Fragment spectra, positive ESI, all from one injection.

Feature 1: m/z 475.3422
s, > 30 %: 151.076 [C9H11O2+], 177.091 [C11H13O2+] | m, 10–30 %: 69.070 [C5H9+], 81.070 [C6H9+], 83.086 [C6H11+], 95.086 [C7H11+], 109.101 [C8H13+], 139.075 [C8H11O2+], 193.086 [C11H13O3+], 205.123 [C13H17O2+], 411.327 [C28H43O2+ loss of CH2O2 + H2O], 415.321 [C27H43O3+ loss of C2H4O2], 429.336 [C28H45O3+ loss of CH2O2], 457.329
Which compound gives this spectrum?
Ion formula C29H47O5+; adduct and structure open. tR 462 s.

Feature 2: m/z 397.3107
s, > 30 %: 81.070 [C6H9+], 95.086 [C7H11+], 107.086 [C8H11+], 109.101 [C8H13+], 119.086 [C9H11+], 121.101, 147.117, 161.133, 191.180 [C14H23+], 397.310 [C27H41O2+ (precursor)] | m, 10–30 %: 93.070 [C7H9+], 133.101, 135.117, 203.179 [C15H23+]
Identity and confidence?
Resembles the [M+H-H2O]+ spectrum of Trametenolic acid (CC(C)=CCCC(C(=O)O)C1CCC2(C)C3=C(CCC12C)C1(C)CCC(O)C(C)(C)C1CC3, m/z 439.3571); the precursor differs by -C3H6. That gives C27H41O2+. The scaffold is a hypothesis. tR 478 s.

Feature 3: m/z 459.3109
s, > 30 %: 69.070 [C5H9+], 81.070 [C6H9+], 83.086 [C6H11+], 93.070 [C7H9+], 95.086 [C7H11+], 107.086 [C8H11+], 109.101 [C8H13+], 121.101, 123.117, 125.096 [C8H13O+], 135.117, 149.133, 315.232 [C21H31O2+], 441.364
Which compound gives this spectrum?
Ion formula C28H43O5+; adduct and structure open. tR 469 s.

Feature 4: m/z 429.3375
s, > 30 %: 69.070 [C5H9+], 83.086 [C6H11+] | m, 10–30 %: 57.070 [C4H9+], 81.070 [C6H9+], 95.086 [C7H11+], 105.070 [C8H9+], 107.086 [C8H11+], 109.101 [C8H13+], 121.101, 133.102, 135.117, 145.101, 411.325 [C28H43O2+ loss of H2O], 429.337 [C28H45O3+ (precursor)]
Annotation?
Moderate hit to Ergosterol peroxide, CC(C)C(C)C=CC(C)C1CCC2C1(C)CCC1C23C=CC2(CC(O)CCC12C)OO3; C28H44O3 as [M+H]+. The formula is firmer than the structure. tR 479 s.

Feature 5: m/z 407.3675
s, > 30 %: 69.070 [C5H9+], 81.070 [C6H9+], 83.086 [C6H11+], 95.086 [C7H11+], 107.086 [C8H11+], 109.101 [C8H13+], 121.101, 123.116, 133.101, 135.117, 159.117, 161.132, 203.180 [C15H23+], 407.367 [C30H47+ (precursor)]
What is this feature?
Ion formula C30H47+; adduct and structure open. tR 488 s.

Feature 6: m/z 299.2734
s, > 30 %: 95.086 [C7H11+], 109.101 [C8H13+], 299.273 [C22H35+ (precursor)] | m, 10–30 %: 81.070 [C6H9+], 107.086 [C8H11+], 121.101, 123.117, 147.117, 161.133, 175.148 [C13H19+], 189.164 [C14H21+], 191.179 [C14H23+], 203.180 [C15H23+ loss of C7H12], 217.195 [C16H25+ loss of C6H10]
Annotation?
Ion formula C22H35+; adduct and structure open. tR 465 s.

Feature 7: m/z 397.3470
s, > 30 %: 81.070 [C6H9+], 157.101 [C12H13+], 159.117, 185.133 [C14H17+], 199.148 [C15H19+], 211.148 [C16H19+], 213.164 [C16H21+], 225.164 [C17H21+], 379.336 [C28H43+ loss of H2O], 397.349 [C28H45O+ (precursor)] | m, 10–30 %: 69.070 [C5H9+], 95.086 [C7H11+], 97.101 [C7H13+], 239.180 [C18H23+]
Identity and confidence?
Ion formula C28H45O+; adduct and structure open. Class: Steroids and steroid derivatives. tR 471 s.

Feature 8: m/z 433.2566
s, > 30 %: 253.141 [C12H22NaO4+], 331.188 [C18H28NaO4+] | m, 10–30 %: 203.104 [C11H16NaO2+], 293.173 [C15H26NaO4+] | w, ≤ 10 %: 69.070 [C5H9+], 81.070 [C6H9+], 83.086 [C6H11+], 95.086 [C7H11+], 109.101 [C8H13+], 121.102, 181.086 [C10H13O3+], 221.115 [C11H18NaO3+], 317.209 [C18H30NaO3+], 415.321
Best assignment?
Likely formula C23H38O6 ([M+Na]+, ion C23H38NaO6+). tR 465 s.
Possible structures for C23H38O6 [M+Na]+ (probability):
  CCC(C)C(=O)OC1CCCC2C=CC(C)C(CCC(O)CC(O)CC(=O)O)C21 0.13
  CC(C)(C)C(=O)OCC1(CO)CC(=CCCCCCCCCCCC=O)C(=O)O1 0.07
  something else 0.80

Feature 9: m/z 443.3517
s, > 30 %: 57.070 [C4H9+], 69.070 [C5H9+], 81.070 [C6H9+], 83.086 [C6H11+], 95.086 [C7H11+], 107.086 [C8H11+], 109.101 [C8H13+], 121.101, 123.117, 133.101, 135.117, 177.091, 425.343 [C29H45O2+ loss of H2O], 443.356 [C29H47O3+ (precursor)]
What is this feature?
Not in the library, but it fragments like Ergosterol peroxide (CC(C)C(C)C=CC(C)C1CCC2C1(C)CCC1C23C=CC2(CC(O)CCC12C)OO3) offset by +14.0157 = +CH2. That gives C29H46O3 ([M+H]+). The link is tentative. tR 477 s.

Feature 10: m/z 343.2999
s, > 30 %: 81.070 [C6H9+], 95.086 [C7H11+], 107.086 [C8H11+], 109.101 [C8H13+], 113.096, 121.101, 123.117, 135.117, 137.132 [C10H17+], 149.133, 189.164 [C14H21+], 191.179 [C14H23+], 325.289 [C24H37+ loss of H2O], 343.300 [C24H39O+ (precursor)]
What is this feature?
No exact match. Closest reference: 24(S)-hydroxycholesterol, CC(C)C(O)CCC(C)C1CCC2C3CC=C4CC(O)CCC4(C)C3CCC12C ([M+H-H2O]+ 385.3465), shifted by -42.0470 (-C3H6). Ion formula C24H39O+. tR 489 s.

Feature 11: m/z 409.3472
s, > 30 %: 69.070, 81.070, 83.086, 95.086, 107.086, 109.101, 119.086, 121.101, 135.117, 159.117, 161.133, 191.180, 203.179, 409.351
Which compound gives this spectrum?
Unassigned. tR 485 s.

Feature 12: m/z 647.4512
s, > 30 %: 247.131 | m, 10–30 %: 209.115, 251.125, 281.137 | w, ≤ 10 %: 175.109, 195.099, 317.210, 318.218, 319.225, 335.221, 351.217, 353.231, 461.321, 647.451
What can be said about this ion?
Not annotated. tR 459 s.

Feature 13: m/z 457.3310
s, > 30 %: 95.084, 135.044 [C8H7O2+], 189.164 [C14H21+], 235.169 [C15H23O2+] | m, 10–30 %: 69.069 [C5H9+], 81.069 [C6H9+], 107.086 [C8H11+], 109.065 [C7H9O+], 109.101 [C8H13+], 119.086 [C9H11+], 121.101, 133.101, 147.117, 153.055 [C8H9O3+]
Best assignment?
Ion formula C29H45O4+; adduct and structure open. tR 453 s.

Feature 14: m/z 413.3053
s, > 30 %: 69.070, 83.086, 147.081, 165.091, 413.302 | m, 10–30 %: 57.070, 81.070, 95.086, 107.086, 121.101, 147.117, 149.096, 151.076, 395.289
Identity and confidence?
No annotation. tR 487 s.

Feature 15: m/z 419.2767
s, > 30 %: 401.266 [C23H38NaO4+ loss of H2O], 419.275 [C23H40NaO5+ (precursor)] | m, 10–30 %: 237.146 [C12H22NaO3+], 333.204 [C18H30NaO4+ loss of C5H10O] | w, ≤ 10 %: 69.070, 81.070, 95.085 [C7H11+], 107.086, 109.101, 121.101, 133.101, 135.117, 199.147, 387.250
Best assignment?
Likely formula C23H40O5 ([M+Na]+, ion C23H40NaO5+). Class: Fatty Acyls. tR 452 s.
Possible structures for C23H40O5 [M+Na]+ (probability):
  CCCCC(O)C(C)(C)C=CC1C(O)CC(=O)C1CCCCCCC(=O)OC 0.06
  CCC=C(C)CC(C)C(=O)C(C)C1(O)OC(C(C)C(=O)CC)C(C)C(O)C1C 0.03
  CCCCC(C)(O)CC=CC1CCC(=O)C1CCCCCCC(=O)C(O)OC 0.03
  something else 0.88

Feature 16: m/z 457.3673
s, > 30 %: 189.164 [C14H21+], 235.170 [C15H23O2+], 457.372 [C30H49O3+ (precursor)] | m, 10–30 %: 69.070 [C5H9+], 81.070 [C6H9+], 95.086 [C7H11+], 107.086 [C8H11+], 109.065 [C7H9O+], 109.101 [C8H13+], 119.086 [C9H11+], 121.101, 133.101, 135.044 [C8H7O2+], 147.117
Identity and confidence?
Likely formula C30H48O3 ([M+H]+, ion C30H49O3+). tR 453 s.
Possible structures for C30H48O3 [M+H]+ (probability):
  Katonic acid, CC1(C(=O)O)CCC2(C)CCC3(C)C(=CCC4C5(C)CCC(O)C(C)(C)C5CCC43C)C2C1 0.14
  Glycyrrhetol, CC1(CO)CCC2(C)CCC3(C)C(=CC(=O)C4C5(C)CCC(O)C(C)(C)C5CCC43C)C2C1 0.08
  Ursolic acid, CC1CCC2(C(=O)O)CCC3(C)C(=CCC4C5(C)CCC(O)C(C)(C)C5CCC43C)C2C1C 0.05
  Oleanolic acid, CC1(C)CCC2(C(=O)O)CCC3(C)C(=CCC4C5(C)CCC(O)C(C)(C)C5CCC43C)C2C1 0.04
  something else 0.69

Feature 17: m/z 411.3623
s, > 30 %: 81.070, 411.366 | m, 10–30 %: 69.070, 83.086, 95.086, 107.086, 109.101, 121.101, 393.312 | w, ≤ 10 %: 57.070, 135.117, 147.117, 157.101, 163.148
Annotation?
Unassigned. tR 467 s.

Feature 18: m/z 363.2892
s, > 30 %: 179.143 [C12H19O+], 363.290 [C23H39O3+ (precursor)] | m, 10–30 %: 57.070 [C4H9+], 69.070 [C5H9+], 81.070 [C6H9+], 85.065 [C5H9O+], 95.086 [C7H11+], 123.080 [C8H11O+], 135.117 | w, ≤ 10 %: 93.070 [C7H9+], 107.086 [C8H11+], 109.065 [C7H9O+], 307.227 [C19H31O3+ loss of C4H8], 331.264 [C22H35O2+ loss of CH4O]
What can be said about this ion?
Ion formula C23H39O3+; adduct and structure open. Class: Fatty Acyls. tR 481 s.

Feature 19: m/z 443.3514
s, > 30 %: 69.070 [C5H9+], 81.070 [C6H9+], 83.086 [C6H11+], 95.086 [C7H11+], 109.101 [C8H13+], 173.096 [C12H13O+], 191.107 [C12H15O2+], 443.348 [C29H47O3+ (precursor)] | m, 10–30 %: 57.070 [C4H9+], 107.086 [C8H11+], 121.101, 133.101, 407.333, 425.344
Annotation?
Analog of Ergosterol peroxide (CC(C)C(C)C=CC(C)C1CCC2C1(C)CCC1C23C=CC2(CC(O)CCC12C)OO3); mass difference +14.0157, +CH2. Formula C29H46O3, [M+H]+. Reads as one more CH2 (methylated form or homolog). The formula is firmer than the structure. tR 454 s.

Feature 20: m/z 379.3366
s, > 30 %: 157.101 [C12H13+], 159.117, 379.337 [C28H43+ (precursor)] | m, 10–30 %: 81.070 [C6H9+], 95.086 [C7H11+] | w, ≤ 10 %: 57.070 [C4H9+], 67.055 [C5H7+], 69.070 [C5H9+], 83.086 [C6H11+], 109.101 [C8H13+], 123.117, 171.117 [C13H15+], 183.117 [C14H15+], 211.149 [C16H19+]
Annotation?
Ion formula C28H43+; adduct and structure open. tR 472 s.
Possible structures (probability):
  Cc1c2c(cc3c1CCC1(C)C3CCC1C(C)CCC(C)C(C)C)CC(O)CC2 as [M+H-H2O]+ 0.11
  CC(C)C(C)CCC(C)C1CCC2C3=C(CCC21C)C1(C)CCC(O)CC1=CC3O as [M+H-2H2O]+ (in silico) 0.05
  something else 0.84

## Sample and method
Source given for the study: environmental samples
MS platform: Q Exactive
Study design: Environmental samples from many habitats (soil, sediment, water, plants, animals) contributed to the Earth Microbiome Project were profiled by untargeted LC-MS/MS. The design is a cross-habitat survey without a single intervention; blanks and QC mixes are included.
Sample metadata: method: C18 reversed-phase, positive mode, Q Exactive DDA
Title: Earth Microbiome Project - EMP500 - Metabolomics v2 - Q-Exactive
